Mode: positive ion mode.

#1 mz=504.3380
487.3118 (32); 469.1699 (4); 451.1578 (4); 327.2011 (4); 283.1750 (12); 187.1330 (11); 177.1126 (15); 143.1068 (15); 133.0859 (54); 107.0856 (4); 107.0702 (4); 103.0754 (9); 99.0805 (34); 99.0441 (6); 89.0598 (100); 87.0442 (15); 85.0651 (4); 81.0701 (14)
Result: C22H50NO11+; most likely C22H46O11 as [M+NH4]+. No structure assigned. Likely class: Organooxygen compounds. Confidence 0.97. Eluted at 5.1 min.
Assigned peaks: 81.0701 = C6H9+; 87.0442 = C4H7O2+; 89.0598 = C4H9O2+; 99.0441 = C5H7O2+; 99.0805 = C6H11O+; 103.0754 = C5H11O2+; 107.0702 = C4H11O3+; 133.0859 = C6H13O3+; 143.1068 = C8H15O2+; 177.1126 = C8H17O4+; 187.1330 = C10H19O3+; 283.1750 = C12H27O7+; 487.3118 = C22H47O11+ loss of NH3

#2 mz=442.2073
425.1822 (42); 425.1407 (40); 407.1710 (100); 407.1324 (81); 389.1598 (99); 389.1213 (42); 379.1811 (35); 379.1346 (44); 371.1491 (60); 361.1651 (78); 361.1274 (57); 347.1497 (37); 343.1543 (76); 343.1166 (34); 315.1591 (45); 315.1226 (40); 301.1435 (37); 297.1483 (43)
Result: C21H32NO9+; most likely C21H28O9 as [M+NH4]+. No structure assigned. Confidence 0.97. Eluted at 5.1 min.
Assigned peaks: 297.1483 = C19H21O3+; 301.1435 = C18H21O4+; 315.1226 = C18H19O5+; 315.1591 = C19H23O4+; 343.1543 = C20H23O5+ loss of CH9NO4; 347.1497 = C19H23O6+ loss of C2H9NO3; 361.1274 = C19H21O7+ loss of C2H11NO2; 361.1651 = C20H25O6+ loss of CH7NO3; 371.1491 = C21H23O6+ loss of H9NO3; 389.1598 = C21H25O7+ loss of 2 H2O + NH3; 407.1710 = C21H27O8+ loss of H2O + NH3

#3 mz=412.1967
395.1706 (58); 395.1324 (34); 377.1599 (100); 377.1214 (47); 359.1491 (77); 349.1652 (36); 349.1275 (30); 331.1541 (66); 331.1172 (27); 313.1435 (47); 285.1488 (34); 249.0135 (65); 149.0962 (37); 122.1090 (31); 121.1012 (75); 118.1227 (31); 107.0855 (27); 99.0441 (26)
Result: Composition C20H30NO8+; not identified further. Confidence 1.00. Eluted at 5.1 min.
Assigned peaks: 99.0441 = C5H7O2+; 107.0855 = C8H11+; 121.1012 = C9H13+; 149.0962 = C10H13O+; 285.1488 = C18H21O3+; 313.1435 = C19H21O4+ loss of CH9NO4; 331.1172 = C18H19O6+ loss of C2H11NO2; 331.1541 = C19H23O5+ loss of CH7NO3; 349.1275 = C18H21O7+ loss of C2H9NO; 349.1652 = C19H25O6+ loss of CH5NO2; 359.1491 = C20H23O6+ loss of 2 H2O + NH3; 377.1599 = C20H25O7+ loss of H2O + NH3; 395.1706 = C20H27O8+ loss of NH3

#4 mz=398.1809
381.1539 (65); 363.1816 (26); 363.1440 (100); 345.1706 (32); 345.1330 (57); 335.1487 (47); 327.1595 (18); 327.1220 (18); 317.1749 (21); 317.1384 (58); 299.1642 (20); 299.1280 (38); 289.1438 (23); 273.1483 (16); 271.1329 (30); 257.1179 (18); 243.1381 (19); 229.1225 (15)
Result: C19H28NO8+; most likely C19H24O8 as [M+NH4]+. No structure assigned. Confidence 0.98. Eluted at 5.1 min.
Assigned peaks: 229.1225 = C15H17O2+; 243.1381 = C16H19O2+; 257.1179 = C16H17O3+; 271.1329 = C17H19O3+; 273.1483 = C17H21O3+; 289.1438 = C17H21O4+; 299.1280 = C18H19O4+ loss of CH9NO4; 317.1384 = C18H21O5+ loss of CH7NO3; 327.1220 = C19H19O5+ loss of H9NO3; 335.1487 = C18H23O6+ loss of CH5NO2; 345.1330 = C19H21O6+ loss of 2 H2O + NH3; 363.1440 = C19H23O7+ loss of H2O + NH3; 381.1539 = C19H25O8+ loss of NH3

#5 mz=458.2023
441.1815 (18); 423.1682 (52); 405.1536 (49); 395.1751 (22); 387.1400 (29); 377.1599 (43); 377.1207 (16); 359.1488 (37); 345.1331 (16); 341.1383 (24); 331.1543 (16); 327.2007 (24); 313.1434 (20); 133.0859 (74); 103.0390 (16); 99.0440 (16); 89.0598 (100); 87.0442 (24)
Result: C21H32NO10+; most likely C21H28O10 as [M+NH4]+. No structure assigned. Confidence 0.94. Eluted at 5.1 min.
Assigned peaks: 87.0442 = C4H7O2+; 89.0598 = C4H9O2+; 99.0440 = C5H7O2+; 103.0390 = C4H7O3+; 133.0859 = C6H13O3+; 313.1434 = C19H21O4+; 331.1543 = C19H23O5+; 341.1383 = C20H21O5+; 345.1331 = C19H21O6+; 359.1488 = C20H23O6+ loss of CH9NO4; 377.1599 = C20H25O7+ loss of CH7NO3; 405.1536 = C21H25O8+ loss of 2 H2O + NH3

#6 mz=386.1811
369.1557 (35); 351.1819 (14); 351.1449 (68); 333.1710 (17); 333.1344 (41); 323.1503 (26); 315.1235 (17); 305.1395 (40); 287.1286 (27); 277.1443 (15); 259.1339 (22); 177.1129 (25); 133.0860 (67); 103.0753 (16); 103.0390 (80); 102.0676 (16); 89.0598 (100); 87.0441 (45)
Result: C18H28NO8+; most likely C18H24O8 as [M+NH4]+. No structure assigned. Confidence 0.98. Eluted at 5.1 min.
Assigned peaks: 87.0441 = C4H7O2+; 89.0598 = C4H9O2+; 103.0390 = C4H7O3+; 103.0753 = C5H11O2+; 133.0860 = C6H13O3+; 177.1129 = C8H17O4+; 259.1339 = C16H19O3+; 277.1443 = C16H21O4+; 287.1286 = C17H19O4+ loss of CH9NO4; 315.1235 = C18H19O5+ loss of H9NO3; 333.1344 = C18H21O6+ loss of 2 H2O + NH3; 351.1449 = C18H23O7+ loss of H2O + NH3; 369.1557 = C18H25O8+ loss of NH3

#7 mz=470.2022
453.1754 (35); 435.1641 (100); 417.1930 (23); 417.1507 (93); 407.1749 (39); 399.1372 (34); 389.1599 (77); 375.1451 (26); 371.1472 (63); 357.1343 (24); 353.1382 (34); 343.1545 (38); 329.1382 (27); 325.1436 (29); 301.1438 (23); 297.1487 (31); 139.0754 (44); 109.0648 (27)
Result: C22H32NO10+; most likely C22H28O10 as [M+NH4]+. No structure assigned. Confidence 0.93. Eluted at 5.1 min.
Assigned peaks: 109.0648 = C7H9O+; 139.0754 = C8H11O2+; 297.1487 = C19H21O3+; 301.1438 = C18H21O4+; 325.1436 = C20H21O4+; 329.1382 = C19H21O5+; 343.1545 = C20H23O5+; 353.1382 = C21H21O5+; 357.1343 = C20H21O6+; 375.1451 = C20H23O7+ loss of C2H9NO3; 389.1599 = C21H25O7+ loss of CH7NO3; 435.1641 = C22H27O9+ loss of H2O + NH3; 453.1754 = C22H29O10+ loss of NH3

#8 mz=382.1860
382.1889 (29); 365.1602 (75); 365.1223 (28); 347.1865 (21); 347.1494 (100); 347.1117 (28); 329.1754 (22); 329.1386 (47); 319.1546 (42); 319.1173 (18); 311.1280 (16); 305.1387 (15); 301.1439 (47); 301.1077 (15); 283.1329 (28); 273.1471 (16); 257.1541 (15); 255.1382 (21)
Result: Composition C19H28NO7+; not identified further. Confidence 1.00. Eluted at 5.1 min.
Assigned peaks: 255.1382 = C17H19O2+; 257.1541 = C17H21O2+; 283.1329 = C18H19O3+ loss of CH9NO4; 301.1077 = C17H17O5+ loss of C2H11NO2; 301.1439 = C18H21O4+ loss of CH7NO3; 305.1387 = C17H21O5+ loss of C2H7NO2; 311.1280 = C19H19O4+ loss of H9NO3; 319.1173 = C17H19O6+ loss of C2H9NO; 319.1546 = C18H23O5+ loss of CH5NO2; 329.1386 = C19H21O5+ loss of 2 H2O + NH3; 347.1494 = C19H23O6+ loss of H2O + NH3; 365.1602 = C19H25O7+ loss of NH3; 382.1889 = precursor

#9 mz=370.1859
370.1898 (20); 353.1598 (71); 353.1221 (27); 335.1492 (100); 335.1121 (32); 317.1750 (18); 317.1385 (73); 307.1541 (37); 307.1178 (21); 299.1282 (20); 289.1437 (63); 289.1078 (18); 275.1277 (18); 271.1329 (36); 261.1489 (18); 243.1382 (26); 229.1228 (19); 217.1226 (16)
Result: C18H28NO7+; most likely C18H24O7 as [M+NH4]+. No structure assigned. Confidence 0.99. Eluted at 5.1 min.
Assigned peaks: 217.1226 = C14H17O2+; 229.1228 = C15H17O2+; 243.1382 = C16H19O2+; 261.1489 = C16H21O3+; 271.1329 = C17H19O3+ loss of CH9NO4; 275.1277 = C16H19O4+ loss of C2H9NO3; 289.1078 = C16H17O5+ loss of C2H11NO2; 289.1437 = C17H21O4+ loss of CH7NO3; 299.1282 = C18H19O4+ loss of H9NO3; 307.1178 = C16H19O6+ loss of C2H9NO; 307.1541 = C17H23O5+ loss of CH5NO2; 317.1385 = C18H21O5+ loss of 2 H2O + NH3; 335.1492 = C18H23O6+ loss of H2O + NH3; 353.1598 = C18H25O7+ loss of NH3; 370.1898 = precursor

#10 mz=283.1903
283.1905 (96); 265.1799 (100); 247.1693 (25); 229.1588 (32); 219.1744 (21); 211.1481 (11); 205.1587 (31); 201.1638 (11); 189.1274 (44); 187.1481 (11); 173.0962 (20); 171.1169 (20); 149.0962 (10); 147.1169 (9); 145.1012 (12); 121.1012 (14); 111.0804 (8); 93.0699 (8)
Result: C16H27O4+; most likely C16H26O4 as [M+H]+. No structure assigned. Confidence 0.98. Eluted at 5.2 min.
Assigned peaks: 93.0699 = C7H9+; 111.0804 = C7H11O+; 121.1012 = C9H13+; 145.1012 = C11H13+; 147.1169 = C11H15+; 149.0962 = C10H13O+; 171.1169 = C13H15+; 187.1481 = C14H19+ loss of C2H8O4; 189.1274 = C13H17O+ loss of C3H10O3; 201.1638 = C15H21+ loss of CH6O4; 205.1587 = C14H21O+ loss of C2H6O3; 211.1481 = C16H19+ loss of H8O4; 219.1744 = C15H23O+ loss of CH2O2 + H2O; 229.1588 = C16H21O+ loss of 3 H2O; 247.1693 = C16H23O2+ loss of 2 H2O; 265.1799 = C16H25O3+ loss of H2O; 283.1905 = precursor

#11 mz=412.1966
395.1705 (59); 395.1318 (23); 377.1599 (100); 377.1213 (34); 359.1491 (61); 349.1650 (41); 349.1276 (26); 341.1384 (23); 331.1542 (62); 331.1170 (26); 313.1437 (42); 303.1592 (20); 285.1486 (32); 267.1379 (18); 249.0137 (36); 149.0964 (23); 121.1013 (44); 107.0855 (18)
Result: C20H30NO8+; most likely C20H26O8 as [M+NH4]+. No structure assigned. Confidence 0.94. Eluted at 5.2 min.
Assigned peaks: 107.0855 = C8H11+; 121.1013 = C9H13+; 149.0964 = C10H13O+; 267.1379 = C18H19O2+; 285.1486 = C18H21O3+; 303.1592 = C18H23O4+; 313.1437 = C19H21O4+ loss of CH9NO4; 331.1170 = C18H19O6+ loss of C2H11NO2; 331.1542 = C19H23O5+ loss of CH7NO3; 341.1384 = C20H21O5+ loss of H9NO3; 349.1276 = C18H21O7+ loss of C2H9NO; 349.1650 = C19H25O6+ loss of CH5NO2; 359.1491 = C20H23O6+ loss of 2 H2O + NH3; 377.1599 = C20H25O7+ loss of H2O + NH3; 395.1705 = C20H27O8+ loss of NH3

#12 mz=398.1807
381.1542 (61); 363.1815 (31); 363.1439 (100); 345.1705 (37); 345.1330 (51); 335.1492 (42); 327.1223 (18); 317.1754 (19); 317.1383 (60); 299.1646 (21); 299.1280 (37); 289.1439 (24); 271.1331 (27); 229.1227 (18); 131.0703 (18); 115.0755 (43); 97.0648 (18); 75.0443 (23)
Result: C19H28NO8+; most likely C19H24O8 as [M+NH4]+. No structure assigned. Confidence 0.97. Eluted at 5.2 min.
Assigned peaks: 75.0443 = C3H7O2+; 97.0648 = C6H9O+; 115.0755 = C6H11O2+; 131.0703 = C6H11O3+; 229.1227 = C15H17O2+; 271.1331 = C17H19O3+; 289.1439 = C17H21O4+; 299.1280 = C18H19O4+ loss of CH9NO4; 317.1383 = C18H21O5+ loss of CH7NO3; 327.1223 = C19H19O5+ loss of H9NO3; 335.1492 = C18H23O6+ loss of CH5NO2; 345.1330 = C19H21O6+ loss of 2 H2O + NH3; 363.1439 = C19H23O7+ loss of H2O + NH3; 381.1542 = C19H25O8+ loss of NH3

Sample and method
Source given for the study: environmental samples
Instrument: Q Exactive
Study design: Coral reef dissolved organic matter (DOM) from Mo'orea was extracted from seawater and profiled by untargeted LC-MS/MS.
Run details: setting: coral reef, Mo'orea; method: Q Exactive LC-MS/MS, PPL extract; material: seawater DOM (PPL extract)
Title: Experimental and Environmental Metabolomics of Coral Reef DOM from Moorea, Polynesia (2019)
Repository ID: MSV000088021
